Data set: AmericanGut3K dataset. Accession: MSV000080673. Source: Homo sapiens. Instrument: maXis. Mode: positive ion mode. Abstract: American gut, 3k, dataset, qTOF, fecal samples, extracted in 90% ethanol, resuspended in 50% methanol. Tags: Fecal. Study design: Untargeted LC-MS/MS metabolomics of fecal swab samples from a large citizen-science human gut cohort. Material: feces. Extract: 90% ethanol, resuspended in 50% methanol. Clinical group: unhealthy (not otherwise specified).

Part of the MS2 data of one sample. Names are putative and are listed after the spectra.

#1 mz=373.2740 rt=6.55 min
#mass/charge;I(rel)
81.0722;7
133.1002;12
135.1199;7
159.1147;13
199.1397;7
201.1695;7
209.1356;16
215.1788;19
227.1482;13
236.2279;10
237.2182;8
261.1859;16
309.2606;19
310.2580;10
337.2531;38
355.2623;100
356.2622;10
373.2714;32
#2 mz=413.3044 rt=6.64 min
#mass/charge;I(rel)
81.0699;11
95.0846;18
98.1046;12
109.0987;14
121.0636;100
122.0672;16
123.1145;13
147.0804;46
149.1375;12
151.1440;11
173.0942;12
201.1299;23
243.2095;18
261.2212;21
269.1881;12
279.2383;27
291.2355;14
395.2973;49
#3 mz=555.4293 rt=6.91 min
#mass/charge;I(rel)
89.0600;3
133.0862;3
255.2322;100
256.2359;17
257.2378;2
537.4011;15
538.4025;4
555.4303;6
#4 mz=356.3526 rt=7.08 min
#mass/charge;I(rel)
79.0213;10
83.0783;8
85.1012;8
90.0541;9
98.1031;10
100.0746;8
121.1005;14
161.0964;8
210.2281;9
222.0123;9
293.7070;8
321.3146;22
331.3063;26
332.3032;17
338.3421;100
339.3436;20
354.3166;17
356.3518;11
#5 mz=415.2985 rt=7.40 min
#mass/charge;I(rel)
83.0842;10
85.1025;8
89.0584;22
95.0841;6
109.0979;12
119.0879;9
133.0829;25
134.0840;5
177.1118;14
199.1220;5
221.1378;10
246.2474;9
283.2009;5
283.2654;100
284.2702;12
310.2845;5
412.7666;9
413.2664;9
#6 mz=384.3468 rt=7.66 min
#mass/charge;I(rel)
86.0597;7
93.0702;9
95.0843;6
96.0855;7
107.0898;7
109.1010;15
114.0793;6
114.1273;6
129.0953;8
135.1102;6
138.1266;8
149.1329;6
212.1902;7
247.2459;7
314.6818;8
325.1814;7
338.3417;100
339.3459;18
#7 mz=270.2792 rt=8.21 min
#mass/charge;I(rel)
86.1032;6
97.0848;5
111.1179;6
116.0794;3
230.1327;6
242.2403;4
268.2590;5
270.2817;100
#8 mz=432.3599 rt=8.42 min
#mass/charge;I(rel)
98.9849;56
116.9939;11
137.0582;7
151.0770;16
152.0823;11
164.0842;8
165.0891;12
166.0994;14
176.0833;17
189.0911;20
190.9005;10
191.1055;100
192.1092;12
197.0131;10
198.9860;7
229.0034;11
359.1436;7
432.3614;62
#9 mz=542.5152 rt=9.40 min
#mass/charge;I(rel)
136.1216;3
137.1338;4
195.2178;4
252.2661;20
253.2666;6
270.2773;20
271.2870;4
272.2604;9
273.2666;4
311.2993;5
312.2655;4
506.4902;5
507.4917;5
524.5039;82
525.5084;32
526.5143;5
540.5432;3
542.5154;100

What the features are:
1 (373.2740): Composition C24H37O3+; not identified further. Likely class: Steroids and steroid derivatives.
Peak formulas, by exact mass: 133.1002 C10H13+; 215.1788 C16H23+; 261.1859 C17H25O2+; 337.2531 C24H33O+ (loss of 2 H2O); 355.2623 C24H35O2+ (loss of H2O); 373.2714 precursor
2 (413.3044): Composition C27H41O3+; not identified further.
Candidates for C27H40O3 [M+H]+, with the chance of each: CC(C)CCC1(O)OC2CC3C4CCC5=CC(=O)C=CC5(C)C4CCC3(C)C2C1C 29%; CC(CO)CCCC(C)C1C(=O)CC2C3CCC4=CC(=O)C=CC4(C)C3CCC21C 17%; CC(C)CCC1(O)OCC23CCC4C(CCC5=CC(=O)C=CC54C)C2CCC3C1C 4%; none of these 50%
Peak formulas, by exact mass: 81.0699 C6H9+; 95.0846 C7H11+; 121.0636 C8H9O+; 147.0804 C10H11O+; 243.2095 C18H27+; 261.2212 C18H29O+; 269.1881 C19H25O+
3 (555.4293): No confident match or formula.
4 (356.3526): Composition C22H46NO2+; not identified further.
Peak formulas, by exact mass: 85.1012 C6H13+; 90.0541 C3H8NO2+; 100.0746 C5H10NO+; 121.1005 C9H13+; 321.3146 C22H41O+ (loss of H2O + NH3); 338.3421 C22H44NO+ (loss of H2O); 356.3518 precursor
5 (415.2985): No annotation.
6 (384.3468): Composition C23H46NO3+; not identified further.
Peak formulas, by exact mass: 86.0597 C4H8NO+; 93.0702 C7H9+; 95.0843 C7H11+; 109.1010 C8H13+; 114.1273 C7H16N+; 138.1266 C9H16N+; 149.1329 C11H17+; 338.3417 C22H44NO+ (loss of CH2O2)
7 (270.2792): No confident match or formula.
8 (432.3599): Not annotated.
9 (542.5152): Likely formula C33H67NO4 ([M+H]+, ion C33H68NO4+). Likely class: Sphingolipids.
Peak formulas, by exact mass: 270.2773 C17H36NO+; 506.4902 C33H64NO2+ (loss of 2 H2O); 524.5039 C33H66NO3+ (loss of H2O); 542.5154 precursor
